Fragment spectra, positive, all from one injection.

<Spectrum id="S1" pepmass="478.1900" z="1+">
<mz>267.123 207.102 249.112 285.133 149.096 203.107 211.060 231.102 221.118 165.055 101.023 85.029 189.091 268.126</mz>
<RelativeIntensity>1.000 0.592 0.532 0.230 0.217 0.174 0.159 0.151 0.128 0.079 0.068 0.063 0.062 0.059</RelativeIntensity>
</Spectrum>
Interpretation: Likely formula C20H28O12 ([M+NH4]+, ion C20H32NO12+). Retention time: 154 s.
Annotated peaks: 85.029: C4H5O2+; 101.023: C4H5O3+; 149.096: C10H13O+; 165.055: C9H9O3+; 189.091: C12H13O2+; 203.107: C13H15O2+; 207.102: C12H15O3+; 211.060: C10H11O5+; 221.118: C13H17O3+; 231.102: C14H15O3+; 249.112: C14H17O4+; 267.123: C14H19O5+; 285.133: C14H21O6+ (loss of C6H11NO6)

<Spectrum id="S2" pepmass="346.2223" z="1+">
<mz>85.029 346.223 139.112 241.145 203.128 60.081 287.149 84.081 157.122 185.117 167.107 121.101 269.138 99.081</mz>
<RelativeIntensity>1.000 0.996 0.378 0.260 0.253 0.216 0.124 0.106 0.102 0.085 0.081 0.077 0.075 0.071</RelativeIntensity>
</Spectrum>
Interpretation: [M+H]+ of CAR 10:1;O2, C17H31NO6 (rule-based lipid annotation). Retention time: 156 s.
Annotated peaks: 60.081: C3H10N+; 84.081: C5H10N+; 85.029: C4H5O2+; 99.081: C6H11O+; 121.101: C9H13+; 139.112: C9H15O+; 157.122: C9H17O2+ (loss of C8H15NO4); 167.107: C10H15O2+ (loss of C7H17NO4); 185.117: C10H17O3+ (loss of C7H15NO3); 203.128: C10H19O4+ (loss of C7H13NO2); 241.145: C13H21O4+ (loss of C4H11NO2); 269.138: C14H21O5+ (loss of C3H11NO); 287.149: C14H23O6+ (loss of C3H9N); 346.223: precursor

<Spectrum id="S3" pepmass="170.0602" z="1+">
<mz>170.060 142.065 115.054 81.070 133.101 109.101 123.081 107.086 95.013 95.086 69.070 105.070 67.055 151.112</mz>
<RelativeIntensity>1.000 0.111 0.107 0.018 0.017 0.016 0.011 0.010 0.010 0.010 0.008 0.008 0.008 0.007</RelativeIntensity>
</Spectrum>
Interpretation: The ion is C11H8NO+. Retention time: 159 s.
Annotated peaks: 115.054: C9H7+ (loss of C2HNO); 142.065: C10H8N+ (loss of CO); 170.060: precursor
Possible structures for C11H9NO2 [M+H-H2O]+ (probability): Indoleacrylic acid, O=C(O)C=Cc1c[nH]c2ccccc12, p=30%; 3-amino-2-naphthoic acid, Nc1cc2ccccc2cc1C(=O)O, p=4%; none of these, p=66%

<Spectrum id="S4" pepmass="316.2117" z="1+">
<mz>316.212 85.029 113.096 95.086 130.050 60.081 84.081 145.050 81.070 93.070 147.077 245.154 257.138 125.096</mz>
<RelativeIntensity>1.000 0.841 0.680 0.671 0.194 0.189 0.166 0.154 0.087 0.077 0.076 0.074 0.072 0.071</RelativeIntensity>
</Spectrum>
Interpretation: Lipid: CAR 9:1;O (C16H29NO5, [M+H]+). Only the carbons, unsaturation and extra oxygens of the chain are known. Retention time: 159 s.
Annotated peaks: 60.081: C3H10N+; 81.070: C6H9+; 84.081: C5H10N+; 85.029: C4H5O2+; 93.070: C7H9+; 95.086: C7H11+; 113.096: C7H13O+; 125.096: C8H13O+ (loss of C8H17NO4); 130.050: C5H8NO3+ (loss of C11H22O2); 145.050: C6H9O4+ (loss of C10H21NO); 245.154: C16H21O2+ (loss of H9NO3); 257.138: C13H21O5+ (loss of C3H9N); 316.212: precursor

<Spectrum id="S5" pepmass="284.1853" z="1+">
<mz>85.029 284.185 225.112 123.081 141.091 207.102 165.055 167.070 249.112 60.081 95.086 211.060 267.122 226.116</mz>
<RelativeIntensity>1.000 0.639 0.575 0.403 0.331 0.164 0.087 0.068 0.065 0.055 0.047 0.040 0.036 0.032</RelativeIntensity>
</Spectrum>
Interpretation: Level 3: CAR 8:2 | C15H25NO4 | [M+H]+. Retention time: 161 s.
Annotated peaks: 60.081: C3H10N+; 85.029: C4H5O2+ (loss of C11H21NO2); 95.086: C7H11+ (loss of C8H15NO4); 123.081: C8H11O+ (loss of C7H15NO3); 141.091: C8H13O2+ (loss of C7H13NO2); 167.070: C9H11O3+ (loss of C6H15NO); 207.102: C12H15O3+ (loss of C3H11NO); 225.112: C12H17O4+ (loss of C3H9N); 284.185: precursor

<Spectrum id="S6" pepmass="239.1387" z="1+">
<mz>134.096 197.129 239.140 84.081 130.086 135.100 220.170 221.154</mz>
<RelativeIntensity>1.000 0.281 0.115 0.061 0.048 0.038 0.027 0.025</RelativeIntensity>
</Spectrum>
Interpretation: Likely formula C12H18N2O3 ([M+H]+, ion C12H19N2O3+). Class: Carboxylic acids and derivatives. Retention time: 161 s.
Annotated peaks: 84.081: C5H10N+ (loss of C7H9NO3); 130.086: C6H12NO2+ (loss of C6H7NO); 134.096: C9H12N+ (loss of C3H7NO3); 197.129: C10H17N2O2+ (loss of C2H2O); 239.140: precursor
Possible structures for C12H18N2O3 [M+H]+ (probability): CC(=O)NC(CCCCn1cccc1)C(=O)O (in silico), p=13%; CC(=O)c1cccn1CCCCC(N)C(=O)O (in silico), p=6%; none of these, p=81%

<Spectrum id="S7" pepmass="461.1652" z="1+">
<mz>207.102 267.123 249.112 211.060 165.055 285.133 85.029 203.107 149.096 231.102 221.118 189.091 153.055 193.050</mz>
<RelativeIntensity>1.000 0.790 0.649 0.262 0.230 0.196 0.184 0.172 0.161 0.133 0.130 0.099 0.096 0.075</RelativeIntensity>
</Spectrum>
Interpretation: Likely formula C20H28O12 ([M+H]+, ion C20H29O12+). Retention time: 161 s.
Annotated peaks: 85.029: C4H5O2+; 149.096: C10H13O+; 153.055: C8H9O3+; 165.055: C9H9O3+; 189.091: C12H13O2+; 193.050: C10H9O4+; 203.107: C13H15O2+; 207.102: C12H15O3+; 211.060: C10H11O5+; 221.118: C13H17O3+; 231.102: C14H15O3+; 249.112: C14H17O4+; 267.123: C14H19O5+ (loss of C6H10O7); 285.133: C14H21O6+ (loss of C6H8O6)

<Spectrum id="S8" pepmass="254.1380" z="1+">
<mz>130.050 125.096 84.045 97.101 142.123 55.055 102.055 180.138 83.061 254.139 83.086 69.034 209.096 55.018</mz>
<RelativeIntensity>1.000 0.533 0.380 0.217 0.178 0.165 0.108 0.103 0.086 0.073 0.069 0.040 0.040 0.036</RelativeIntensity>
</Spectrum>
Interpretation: The ion is C13H20NO4+. Class: Carboxylic acids and derivatives. Retention time: 162 s.
Annotated peaks: 55.055: C4H7+ (loss of C9H13NO4); 69.034: C4H5O+ (loss of C9H15NO3); 83.086: C6H11+ (loss of C7H9NO4); 84.045: C4H6NO+ (loss of C9H14O3); 97.101: C7H13+ (loss of C6H7NO4); 102.055: C4H8NO2+ (loss of C9H12O2); 125.096: C8H13O+ (loss of C5H7NO3); 130.050: C5H8NO3+ (loss of C8H12O); 142.123: C8H16NO+ (loss of C5H4O3); 180.138: C11H18NO+ (loss of C2H2O3); 254.139: precursor

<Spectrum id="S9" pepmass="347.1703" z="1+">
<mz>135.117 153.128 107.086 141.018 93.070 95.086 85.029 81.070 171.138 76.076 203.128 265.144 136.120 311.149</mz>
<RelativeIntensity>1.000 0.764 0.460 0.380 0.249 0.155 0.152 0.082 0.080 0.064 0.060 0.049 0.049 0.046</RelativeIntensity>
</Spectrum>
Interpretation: Likely formula C16H26O8 ([M+H]+, ion C16H27O8+). Retention time: 164 s.
Annotated peaks: 81.070: C6H9+; 85.029: C4H5O2+; 93.070: C7H9+; 95.086: C7H11+; 107.086: C8H11+; 135.117: C10H15+; 141.018: C6H5O4+; 153.128: C10H17O+ (loss of C6H10O7); 171.138: C10H19O2+ (loss of C6H8O6); 203.128: C10H19O4+ (loss of C6H8O4); 265.144: C15H21O4+ (loss of CH6O4); 311.149: C16H23O6+ (loss of 2 H2O)

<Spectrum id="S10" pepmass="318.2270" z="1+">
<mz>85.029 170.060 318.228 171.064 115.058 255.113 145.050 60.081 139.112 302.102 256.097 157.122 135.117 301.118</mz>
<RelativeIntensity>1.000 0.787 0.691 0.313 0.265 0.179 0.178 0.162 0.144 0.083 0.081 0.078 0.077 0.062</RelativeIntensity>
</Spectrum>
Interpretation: [M+H]+ of CAR 9:0;O, C16H31NO5 (rule-based lipid annotation). Retention time: 164 s.
Annotated peaks: 60.081: C3H10N+; 85.029: C4H5O2+; 135.117: C10H15+ (loss of C6H17NO5); 139.112: C9H15O+ (loss of C7H17NO4); 145.050: C6H9O4+ (loss of C10H23NO); 157.122: C9H17O2+ (loss of C7H15NO3); 318.228: precursor

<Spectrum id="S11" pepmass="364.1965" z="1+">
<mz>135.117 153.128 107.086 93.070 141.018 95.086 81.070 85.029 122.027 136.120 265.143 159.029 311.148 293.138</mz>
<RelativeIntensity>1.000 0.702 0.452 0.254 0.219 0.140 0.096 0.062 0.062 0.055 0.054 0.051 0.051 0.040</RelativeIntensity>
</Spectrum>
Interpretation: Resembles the [M+NH4]+ spectrum of 2-(hydroxymethyl)-6-(6-hydroxy-6-methyl-3-propan-2-ylcyclohex-3-en-1-yl)oxyoxane-3,4,5-triol (CC(C)C1=CCC(C)(O)C(OC2OC(CO)C(O)C(O)C2O)C1, m/z 350.2173); the precursor differs by +O -H2. Formula C16H26O8, [M+NH4]+. Treat the relationship as a lead only. Retention time: 164 s.
Annotated peaks: 81.070: C6H9+; 85.029: C4H5O2+; 93.070: C7H9+; 95.086: C7H11+; 107.086: C8H11+; 135.117: C10H15+; 141.018: C6H5O4+; 153.128: C10H17O+; 159.029: C6H7O5+

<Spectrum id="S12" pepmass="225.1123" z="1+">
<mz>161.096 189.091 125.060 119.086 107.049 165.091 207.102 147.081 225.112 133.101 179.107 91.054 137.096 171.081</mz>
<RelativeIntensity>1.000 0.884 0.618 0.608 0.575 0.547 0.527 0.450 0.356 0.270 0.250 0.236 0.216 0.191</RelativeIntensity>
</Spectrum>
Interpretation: The ion is C12H17O4+. Retention time: 164 s.
Annotated peaks: 91.054: C7H7+ (loss of C5H10O4); 107.049: C7H7O+ (loss of C5H10O3); 119.086: C9H11+ (loss of C3H6O4); 125.060: C7H9O2+ (loss of C5H8O2); 133.101: C10H13+ (loss of C2H4O4); 137.096: C9H13O+ (loss of C3H4O3); 147.081: C10H11O+ (loss of C2H6O3); 161.096: C11H13O+ (loss of CH2O2 + H2O); 165.091: C10H13O2+ (loss of C2H4O2); 171.081: C12H11O+ (loss of 3 H2O); 179.107: C11H15O2+ (loss of CH2O2); 189.091: C12H13O2+ (loss of 2 H2O); 207.102: C12H15O3+ (loss of H2O); 225.112: precursor

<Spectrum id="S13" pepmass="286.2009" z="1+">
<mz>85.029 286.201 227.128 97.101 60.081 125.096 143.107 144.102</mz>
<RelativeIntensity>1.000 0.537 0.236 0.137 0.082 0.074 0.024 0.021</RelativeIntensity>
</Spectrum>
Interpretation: The ion is C15H28NO4+. Class: Fatty Acyls. Retention time: 165 s.
Annotated peaks: 60.081: C3H10N+; 85.029: C4H5O2+; 97.101: C7H13+ (loss of C8H15NO4); 125.096: C8H13O+ (loss of C7H15NO3); 227.128: C12H19O4+ (loss of C3H9N); 286.201: precursor

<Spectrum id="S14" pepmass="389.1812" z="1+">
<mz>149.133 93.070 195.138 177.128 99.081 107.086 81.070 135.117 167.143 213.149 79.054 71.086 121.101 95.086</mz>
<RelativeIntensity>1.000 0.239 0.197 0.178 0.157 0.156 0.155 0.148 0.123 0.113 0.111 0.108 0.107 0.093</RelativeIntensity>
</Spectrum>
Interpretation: The ion is C18H29O9+. Retention time: 166 s.
Annotated peaks: 71.086: C5H11+; 79.054: C6H7+; 81.070: C6H9+; 93.070: C7H9+; 95.086: C7H11+; 99.081: C6H11O+; 107.086: C8H11+; 121.101: C9H13+; 135.117: C10H15+; 149.133: C11H17+; 167.143: C11H19O+; 177.128: C12H17O+; 195.138: C12H19O2+ (loss of C6H10O7); 213.149: C12H21O3+ (loss of C6H8O6)

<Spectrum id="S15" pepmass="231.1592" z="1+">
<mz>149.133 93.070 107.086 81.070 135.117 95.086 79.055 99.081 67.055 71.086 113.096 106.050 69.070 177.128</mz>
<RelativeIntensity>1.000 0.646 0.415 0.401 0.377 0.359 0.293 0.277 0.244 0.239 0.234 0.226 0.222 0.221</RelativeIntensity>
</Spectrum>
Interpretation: The ion is C12H23O4+. Class: Fatty Acyls. Retention time: 166 s.
Annotated peaks: 67.055: C5H7+ (loss of C7H16O4); 69.070: C5H9+ (loss of C7H14O4); 71.086: C5H11+ (loss of C7H12O4); 79.055: C6H7+ (loss of C6H16O4); 81.070: C6H9+ (loss of C6H14O4); 93.070: C7H9+ (loss of C5H14O4); 95.086: C7H11+ (loss of C5H12O4); 99.081: C6H11O+ (loss of C6H12O3); 107.086: C8H11+ (loss of C4H12O4); 113.096: C7H13O+ (loss of C5H10O3); 135.117: C10H15+ (loss of C2H8O4); 149.133: C11H17+ (loss of CH6O4); 177.128: C12H17O+ (loss of 3 H2O)

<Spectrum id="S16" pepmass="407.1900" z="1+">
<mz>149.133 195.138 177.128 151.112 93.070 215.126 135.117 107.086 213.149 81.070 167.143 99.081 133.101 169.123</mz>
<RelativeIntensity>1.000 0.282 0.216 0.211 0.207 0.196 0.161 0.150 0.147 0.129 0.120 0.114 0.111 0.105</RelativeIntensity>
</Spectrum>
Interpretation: Likely formula C18H30O10 ([M+H]+, ion C18H31O10+). Retention time: 166 s.
Annotated peaks: 81.070: C6H9+; 93.070: C7H9+; 99.081: C6H11O+; 107.086: C8H11+; 133.101: C10H13+; 135.117: C10H15+; 149.133: C11H17+; 151.112: C10H15O+; 167.143: C11H19O+; 169.123: C10H17O2+; 177.128: C12H17O+; 195.138: C12H19O2+; 213.149: C12H21O3+ (loss of C6H10O7)

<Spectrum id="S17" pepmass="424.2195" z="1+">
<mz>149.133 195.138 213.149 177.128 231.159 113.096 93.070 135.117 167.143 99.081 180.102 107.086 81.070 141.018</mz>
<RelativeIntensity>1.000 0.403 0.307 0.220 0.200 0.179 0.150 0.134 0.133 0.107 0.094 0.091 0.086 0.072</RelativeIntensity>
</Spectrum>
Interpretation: Likely formula C18H30O10 ([M+NH4]+, ion C18H34NO10+). Retention time: 167 s.
Annotated peaks: 81.070: C6H9+; 93.070: C7H9+; 99.081: C6H11O+; 107.086: C8H11+; 113.096: C7H13O+; 135.117: C10H15+; 141.018: C6H5O4+; 149.133: C11H17+; 167.143: C11H19O+; 177.128: C12H17O+; 180.102: C10H14NO2+; 195.138: C12H19O2+; 213.149: C12H21O3+; 231.159: C12H23O4+ (loss of C6H11NO6)

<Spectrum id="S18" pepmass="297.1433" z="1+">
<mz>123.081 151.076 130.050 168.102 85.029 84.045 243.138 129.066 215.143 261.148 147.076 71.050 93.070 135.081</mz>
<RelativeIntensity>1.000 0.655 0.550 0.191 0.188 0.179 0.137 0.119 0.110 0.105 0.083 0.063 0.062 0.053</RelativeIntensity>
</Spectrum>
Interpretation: Level 3: related to the [M+H]+ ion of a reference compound, CC=CC=CC(=O)NC(CCC(N)=O)C(=O)O, with +C3H4O (+56.0262 Da). Likely C14H20N2O5, observed as [M+H]+. The formula is firmer than the structure. Retention time: 167 s.
Annotated peaks: 71.050: C4H7O+; 84.045: C4H6NO+; 85.029: C4H5O2+; 123.081: C8H11O+ (loss of C6H10N2O4); 129.066: C5H9N2O2+ (loss of C9H12O3); 130.050: C5H8NO3+ (loss of C9H13NO2); 135.081: C9H11O+ (loss of C5H10N2O4); 147.076: C5H11N2O3+ (loss of C9H10O2); 151.076: C9H11O2+ (loss of C5H10N2O3); 168.102: C9H14NO2+ (loss of C5H7NO3)

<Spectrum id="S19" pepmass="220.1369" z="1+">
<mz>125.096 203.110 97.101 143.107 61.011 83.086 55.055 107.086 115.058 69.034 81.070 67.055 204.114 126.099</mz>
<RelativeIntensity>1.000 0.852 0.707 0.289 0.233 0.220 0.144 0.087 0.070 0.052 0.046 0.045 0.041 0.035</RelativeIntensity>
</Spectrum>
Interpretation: The ion is C10H22NO2S+. Class: Lactones. Retention time: 168 s.
Annotated peaks: 55.055: C4H7+ (loss of C6H15NO2S); 61.011: C2H5S+ (loss of C8H17NO2); 67.055: C5H7+ (loss of C5H15NO2S); 69.034: C4H5O+ (loss of C6H17NOS); 81.070: C6H9+ (loss of C4H13NO2S); 83.086: C6H11+ (loss of C4H11NO2S); 97.101: C7H13+ (loss of C3H9NO2S); 107.086: C8H11+ (loss of C2H11NO2S); 115.058: C6H11S+ (loss of C4H11NO2); 125.096: C8H13O+ (loss of C2H9NOS); 143.107: C8H15O2+ (loss of C2H7NS); 203.110: C10H19O2S+ (loss of NH3)

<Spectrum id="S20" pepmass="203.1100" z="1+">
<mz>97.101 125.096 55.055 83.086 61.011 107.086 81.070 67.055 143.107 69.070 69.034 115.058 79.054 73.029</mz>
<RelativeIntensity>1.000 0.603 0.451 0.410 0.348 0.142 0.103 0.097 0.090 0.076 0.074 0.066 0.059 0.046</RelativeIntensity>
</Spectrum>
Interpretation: The ion is C10H19O2S+. Retention time: 168 s.
Annotated peaks: 55.055: C4H7+ (loss of C6H12O2S); 61.011: C2H5S+ (loss of C8H14O2); 67.055: C5H7+ (loss of C5H12O2S); 69.034: C4H5O+ (loss of C6H14OS); 69.070: C5H9+ (loss of C5H10O2S); 73.029: C3H5O2+ (loss of C7H14S); 79.054: C6H7+ (loss of C4H12O2S); 81.070: C6H9+ (loss of C4H10O2S); 83.086: C6H11+ (loss of C4H8O2S); 97.101: C7H13+ (loss of C3H6O2S); 107.086: C8H11+ (loss of C2H8O2S); 115.058: C6H11S+ (loss of C4H8O2); 125.096: C8H13O+ (loss of C2H6OS); 143.107: C8H15O2+ (loss of C2H4S)

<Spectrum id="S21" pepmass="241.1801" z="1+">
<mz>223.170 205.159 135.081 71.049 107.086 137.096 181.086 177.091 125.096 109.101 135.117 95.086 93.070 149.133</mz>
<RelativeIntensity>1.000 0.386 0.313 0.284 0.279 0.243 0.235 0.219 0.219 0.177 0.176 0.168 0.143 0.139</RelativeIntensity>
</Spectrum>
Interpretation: The ion is C14H25O3+. Retention time: 168 s.
Annotated peaks: 71.049: C4H7O+ (loss of C10H18O2); 93.070: C7H9+ (loss of C7H16O3); 95.086: C7H11+ (loss of C7H14O3); 107.086: C8H11+ (loss of C6H14O3); 109.101: C8H13+ (loss of C6H12O3); 125.096: C8H13O+ (loss of C6H12O2); 135.117: C10H15+ (loss of C4H10O3); 137.096: C9H13O+ (loss of C5H12O2); 149.133: C11H17+ (loss of C3H8O3); 205.159: C14H21O+ (loss of 2 H2O); 223.170: C14H23O2+ (loss of H2O)

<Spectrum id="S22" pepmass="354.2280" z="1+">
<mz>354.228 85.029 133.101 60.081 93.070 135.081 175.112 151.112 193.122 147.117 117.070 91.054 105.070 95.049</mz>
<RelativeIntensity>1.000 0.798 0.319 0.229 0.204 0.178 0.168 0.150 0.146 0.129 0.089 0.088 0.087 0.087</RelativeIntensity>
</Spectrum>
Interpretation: Level 3: CAR 12:3;O | C19H31NO5 | [M+H]+. Retention time: 169 s.
Annotated peaks: 60.081: C3H10N+; 85.029: C4H5O2+; 91.054: C7H7+; 93.070: C7H9+; 95.049: C6H7O+; 105.070: C8H9+; 117.070: C9H9+; 133.101: C10H13+; 135.081: C9H11O+; 147.117: C11H15+; 151.112: C10H15O+; 175.112: C12H15O+ (loss of C7H17NO4); 193.122: C12H17O2+ (loss of C7H15NO3); 354.228: precursor

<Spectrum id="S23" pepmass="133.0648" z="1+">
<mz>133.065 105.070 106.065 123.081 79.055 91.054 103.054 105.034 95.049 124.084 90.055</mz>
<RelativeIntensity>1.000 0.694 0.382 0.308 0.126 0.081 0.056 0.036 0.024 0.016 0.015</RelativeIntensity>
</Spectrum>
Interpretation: The ion is C9H9O+. Retention time: 169 s.
Annotated peaks: 79.055: C6H7+ (loss of C3H2O); 91.054: C7H7+ (loss of C2H2O); 103.054: C8H7+ (loss of CH2O); 105.034: C7H5O+ (loss of C2H4); 105.070: C8H9+ (loss of CO); 133.065: precursor

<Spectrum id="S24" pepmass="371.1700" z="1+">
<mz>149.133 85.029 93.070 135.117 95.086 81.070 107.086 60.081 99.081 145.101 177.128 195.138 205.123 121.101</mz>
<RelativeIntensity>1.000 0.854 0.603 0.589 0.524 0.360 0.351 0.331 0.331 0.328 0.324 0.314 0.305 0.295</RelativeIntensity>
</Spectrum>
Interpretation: The ion is C18H27O8+. This ion alone may not settle the call. Retention time: 170 s.
Annotated peaks: 81.070: C6H9+; 85.029: C4H5O2+; 93.070: C7H9+; 95.086: C7H11+; 99.081: C6H11O+; 107.086: C8H11+; 121.101: C9H13+; 135.117: C10H15+; 145.101: C11H13+; 149.133: C11H17+; 177.128: C12H17O+ (loss of C6H10O7); 195.138: C12H19O2+ (loss of C6H8O6); 205.123: C13H17O2+ (loss of C5H10O6)

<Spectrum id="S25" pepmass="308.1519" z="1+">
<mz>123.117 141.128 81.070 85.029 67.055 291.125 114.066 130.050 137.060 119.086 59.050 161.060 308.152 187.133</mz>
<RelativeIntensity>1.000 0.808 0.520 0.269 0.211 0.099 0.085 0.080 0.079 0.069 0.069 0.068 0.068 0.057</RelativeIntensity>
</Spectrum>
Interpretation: The ion is C13H26NO5S+. Retention time: 170 s.
Annotated peaks: 59.050: C3H7O+; 67.055: C5H7+; 81.070: C6H9+; 85.029: C4H5O2+; 119.086: C9H11+ (loss of C4H15NO5S); 123.117: C9H15+ (loss of C4H11NO5S); 130.050: C5H8NO3+ (loss of C8H18O2S); 137.060: C8H9O2+ (loss of C5H17NO3S); 141.128: C9H17O+ (loss of C4H9NO4S); 161.060: C10H9O2+ (loss of C3H17NO3S); 187.133: C10H19O3+ (loss of C3H7NO2S); 291.125: C13H23O5S+ (loss of NH3); 308.152: precursor

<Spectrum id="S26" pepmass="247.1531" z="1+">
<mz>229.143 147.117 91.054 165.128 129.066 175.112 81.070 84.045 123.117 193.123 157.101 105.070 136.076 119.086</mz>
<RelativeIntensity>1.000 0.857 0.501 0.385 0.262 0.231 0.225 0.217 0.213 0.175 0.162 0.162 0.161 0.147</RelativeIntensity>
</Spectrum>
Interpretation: Likely formula C12H22O5 ([M+H]+, ion C12H23O5+). Retention time: 170 s.
Annotated peaks: 81.070: C6H9+ (loss of C6H14O5); 91.054: C7H7+ (loss of C5H16O5); 105.070: C8H9+ (loss of C4H14O5); 119.086: C9H11+ (loss of C3H12O5); 123.117: C9H15+ (loss of C3H8O5); 147.117: C11H15+ (loss of CH8O5); 157.101: C12H13+ (loss of H10O5); 165.128: C11H17O+ (loss of CH6O4); 175.112: C12H15O+ (loss of H8O4); 193.123: C12H17O2+ (loss of 3 H2O); 229.143: C12H21O4+ (loss of H2O)
Possible structures for C12H22O5 [M+H]+ (probability): 3-hydroxydodecanedioic acid, O=C(O)CCCCCCCCC(O)CC(=O)O, p=30%; 6-hydroxydodecanedioic acid, O=C(O)CCCCCC(O)CCCCC(=O)O, p=8%; 5-hydroxydodecanedioic acid, O=C(O)CCCCCCC(O)CCCC(=O)O, p=5%; none of these, p=57%

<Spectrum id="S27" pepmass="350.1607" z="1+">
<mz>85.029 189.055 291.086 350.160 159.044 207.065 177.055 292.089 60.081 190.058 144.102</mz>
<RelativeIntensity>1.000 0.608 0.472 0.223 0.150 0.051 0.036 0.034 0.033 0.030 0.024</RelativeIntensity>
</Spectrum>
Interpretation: The ion is C18H24NO6+. Retention time: 171 s.
Annotated peaks: 85.029: C4H5O2+; 159.044: C10H7O2+ (loss of C8H17NO4); 189.055: C11H9O3+ (loss of C7H15NO3); 207.065: C11H11O4+ (loss of C7H13NO2); 291.086: C15H15O6+ (loss of C3H9N); 350.160: precursor

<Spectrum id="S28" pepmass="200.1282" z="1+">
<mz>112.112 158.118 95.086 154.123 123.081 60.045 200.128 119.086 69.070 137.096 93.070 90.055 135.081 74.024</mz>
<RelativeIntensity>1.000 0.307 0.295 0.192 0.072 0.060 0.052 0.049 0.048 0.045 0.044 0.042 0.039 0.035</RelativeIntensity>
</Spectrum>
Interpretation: Likely formula C10H17NO3 ([M+H]+, ion C10H18NO3+). Class: Carboxylic acids and derivatives. Retention time: 171 s.
Annotated peaks: 60.045: C2H6NO+ (loss of C8H12O2); 69.070: C5H9+ (loss of C5H9NO3); 90.055: C3H8NO2+ (loss of C7H10O); 93.070: C7H9+ (loss of C3H9NO3); 95.086: C7H11+ (loss of C3H7NO3); 112.112: C7H14N+ (loss of C3H4O3); 119.086: C9H11+ (loss of CH7NO3); 123.081: C8H11O+ (loss of C2H7NO2); 137.096: C9H13O+ (loss of CH5NO2); 154.123: C9H16NO+ (loss of CH2O2); 158.118: C8H16NO2+ (loss of C2H2O); 200.128: precursor

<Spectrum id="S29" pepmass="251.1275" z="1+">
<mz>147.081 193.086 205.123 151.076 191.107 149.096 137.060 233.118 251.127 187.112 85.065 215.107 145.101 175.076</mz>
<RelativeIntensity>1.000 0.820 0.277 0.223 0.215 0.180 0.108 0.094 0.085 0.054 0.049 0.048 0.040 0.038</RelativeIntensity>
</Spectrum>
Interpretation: Likely formula C14H18O4 ([M+H]+, ion C14H19O4+). Retention time: 172 s.
Annotated peaks: 85.065: C5H9O+ (loss of C9H10O3); 137.060: C8H9O2+ (loss of C6H10O2); 145.101: C11H13+ (loss of C3H6O4); 147.081: C10H11O+ (loss of C4H8O3); 149.096: C10H13O+ (loss of C4H6O3); 151.076: C9H11O2+ (loss of C5H8O2); 187.112: C13H15O+ (loss of CH2O2 + H2O); 191.107: C12H15O2+ (loss of C2H4O2); 193.086: C11H13O3+ (loss of C3H6O); 205.123: C13H17O2+ (loss of CH2O2); 215.107: C14H15O2+ (loss of 2 H2O); 233.118: C14H17O3+ (loss of H2O); 251.127: precursor

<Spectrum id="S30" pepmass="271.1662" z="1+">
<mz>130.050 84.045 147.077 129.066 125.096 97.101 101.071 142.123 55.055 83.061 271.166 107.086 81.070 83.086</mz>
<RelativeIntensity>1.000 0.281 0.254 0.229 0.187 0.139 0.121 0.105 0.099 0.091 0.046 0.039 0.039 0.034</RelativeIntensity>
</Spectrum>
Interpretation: Likely formula C13H22N2O4 ([M+H]+, ion C13H23N2O4+). Class: Carboxylic acids and derivatives. Retention time: 172 s.
Annotated peaks: 55.055: C4H7+; 83.061: C4H7N2+ (loss of C9H16O4); 84.045: C4H6NO+ (loss of C9H17NO3); 97.101: C7H13+ (loss of C6H10N2O4); 101.071: C4H9N2O+ (loss of C9H14O3); 125.096: C8H13O+ (loss of C5H10N2O3); 129.066: C5H9N2O2+ (loss of C8H14O2); 130.050: C5H8NO3+ (loss of C8H15NO); 142.123: C8H16NO+ (loss of C5H7NO3); 147.077: C5H11N2O3+ (loss of C8H12O); 271.166: precursor

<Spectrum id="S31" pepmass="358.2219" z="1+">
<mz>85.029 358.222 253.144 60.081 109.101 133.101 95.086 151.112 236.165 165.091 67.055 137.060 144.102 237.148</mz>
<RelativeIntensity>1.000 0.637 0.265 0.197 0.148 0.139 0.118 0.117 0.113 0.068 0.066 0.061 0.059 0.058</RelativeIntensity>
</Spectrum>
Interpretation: acylcarnitine; CAR 11:2;O2; C18H31NO6; [M+H]+. Retention time: 173 s.
Annotated peaks: 60.081: C3H10N+; 67.055: C5H7+; 85.029: C4H5O2+; 95.086: C7H11+; 109.101: C8H13+; 133.101: C10H13+; 137.060: C8H9O2+; 144.102: C7H14NO2+; 151.112: C10H15O+; 165.091: C10H13O2+ (loss of C8H19NO4); 236.165: C14H22NO2+ (loss of C4H10O4); 237.148: C14H21O3+ (loss of C4H11NO3); 253.144: C14H21O4+ (loss of C4H11NO2); 358.222: precursor

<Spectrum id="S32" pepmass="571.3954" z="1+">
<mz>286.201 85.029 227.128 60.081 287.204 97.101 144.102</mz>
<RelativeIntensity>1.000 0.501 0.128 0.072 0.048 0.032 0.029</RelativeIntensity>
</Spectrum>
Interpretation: The ion is C30H55N2O8+. Class: Fatty Acyls. Retention time: 174 s.
Annotated peaks: 60.081: C3H10N+; 85.029: C4H5O2+; 227.128: C12H19O4+; 286.201: C15H28NO4+

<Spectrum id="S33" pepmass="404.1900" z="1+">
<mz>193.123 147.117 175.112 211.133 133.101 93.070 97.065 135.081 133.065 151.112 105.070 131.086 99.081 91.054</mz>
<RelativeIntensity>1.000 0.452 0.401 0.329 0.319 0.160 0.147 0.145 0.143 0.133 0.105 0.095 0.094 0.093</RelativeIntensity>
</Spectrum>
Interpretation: Likely formula C18H26O9 ([M+NH4]+, ion C18H30NO9+). Retention time: 175 s.
Annotated peaks: 91.054: C7H7+; 93.070: C7H9+; 97.065: C6H9O+; 99.081: C6H11O+; 105.070: C8H9+; 131.086: C10H11+; 133.065: C9H9O+; 133.101: C10H13+; 135.081: C9H11O+; 147.117: C11H15+; 151.112: C10H15O+; 175.112: C12H15O+; 193.123: C12H17O2+; 211.133: C12H19O3+ (loss of C6H11NO6)

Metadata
Source: Homo sapiens
Mass spectrometer: Q Exactive
Preparation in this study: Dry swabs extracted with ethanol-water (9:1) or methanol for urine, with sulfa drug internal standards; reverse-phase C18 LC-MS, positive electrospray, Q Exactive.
This injection: method: C18 positive ESI, Q Exactive; extract: methanol; material: urine; clinical group: healthy
Project: Amerindians UrbanizationGradient
Tags: feces, urine, skin, urban
Accession: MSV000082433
